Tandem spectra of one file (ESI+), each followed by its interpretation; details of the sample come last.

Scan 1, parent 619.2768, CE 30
452.2181,100 (C25H30N3O5+)
311.1391,64 (C18H19N2O3+)
339.1341,45 (C19H19N2O4+)
601.2657,33 (C33H37N4O7+ (H2O lost))
460.1867,33 (C26H26N3O5+)
313.1545,32 (C18H21N2O3+)
337.1183,30 (C19H17N2O4+)
164.0706,30 (C9H10NO2+)
478.1975,21 (C26H28N3O6+)
287.1392,19 (C16H19N2O3+)
297.1236,17 (C17H17N2O3+)
312.1469,15 (C18H20N2O3+•)
140.0707,14 (C7H10NO2+)
338.1263,13 (C19H18N2O4+•)
575.2861,12 (C32H39N4O6+ (CO2 lost))
148.0757,11 (C9H10NO+)
166.0863,8 (C9H12NO2+)
357.1445,7 (C19H21N2O5+)
176.0707,6 (C10H10NO2+)
279.1114,5
309.1234,5 (C18H17N2O3+)
480.2126,5 (C26H30N3O6+)
271.1440,5 (C16H19N2O2+)
434.2077,5 (C25H28N3O4+)
-> Ion C33H39N4O8+, likely [M+H]+ of C33H38N4O8; structure open. Likely class: Tetrapyrroles and derivatives. tR 6.3 min.
Chance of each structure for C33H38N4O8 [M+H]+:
C=CC1=C(C)C(Cc2[nH]c(C3c4[nH]c(CC5NC(=O)C(C)=C5CCO)c(C)c4C(=O)C3C(=O)O)c(CCC(=O)O)c2C)NC1=O (in silico) 0.17
other 0.83

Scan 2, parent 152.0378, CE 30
152.0378,100 (C4H10NO3S+ (precursor))
70.0653,45 (C4H8N+ (H2O3S lost))
108.0115,42 (C2H6NO2S+ (C2H4O lost))
70.0732,15
134.0271,14 (C4H8NO2S+ (H2O lost))
69.0701,6
134.0718,5
88.0839,3
-> Ion formula C4H10NO3S+; adduct and structure open. tR 6.3 min.
Chance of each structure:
2-(ethenylamino)ethanesulfonic acid, C=CNCCS(=O)(=O)O as [M+H]+ 0.30
2-(2-hydroxyethylamino)ethanesulfonic acid, O=S(=O)(O)CCNCCO as [M+H-H2O]+ 0.14
2-(aziridin-1-yl)ethanesulfonic acid, O=S(=O)(O)CCN1CC1 as [M+H]+ 0.08
other 0.48

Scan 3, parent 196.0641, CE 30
196.0641,100 (C6H14NO4S+ (precursor))
100.0758,8 (C5H10NO+ methylene-morpholinium)
114.0916,3 (C6H12NO+ (H2O3S lost))
152.0379,2 (C4H10NO3S+ (C2H4O lost))
70.0653,1 (C4H8N+)
108.0114,1 (C2H6NO2S+ (C4H8O2 lost))
-> Neutral formula C6H13NO4S ([M+H]+); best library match MES, SMILES O=S(=O)(O)CCN1CCOCC1. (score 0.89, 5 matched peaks). tR 6.3 min.

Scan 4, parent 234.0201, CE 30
234.0200,100 (C6H13KNO4S+ (precursor))
113.0595,3 (C6H9O2+)
112.0606,1
164.1314,1
220.2685,1
119.8531,1
65.9685,1
69.0702,1 (C5H9+)
-> Ion formula C6H13KNO4S+; adduct and structure open. Another ion of the same compound would help confirm this. tR 6.4 min.

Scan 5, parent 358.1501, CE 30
161.0962,100 (C11H13O+)
99.0442,72 (C5H7O2+)
179.1069,41 (C11H15O2+)
133.1013,24 (C10H13+)
105.0701,22 (C8H9+)
163.1119,20 (C11H15O+)
189.0913,17 (C12H13O2+)
71.0493,14 (C4H7O+)
207.1016,8 (C12H15O3+)
207.0659,6 (C11H11O4+)
133.0650,6 (C9H9O+)
151.0777,5
-> Ion C16H24NO8+, likely [M+NH4]+ of C16H20O8; structure open. tR 6.4 min.

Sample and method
Sample origin: Arabidopsis thaliana
Mass spectrometer: Thermo Q Exactive HF hybrid Orbitrap
Run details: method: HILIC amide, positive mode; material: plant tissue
Title: Arabidopsis Nit1 knockout metabolomics
Repository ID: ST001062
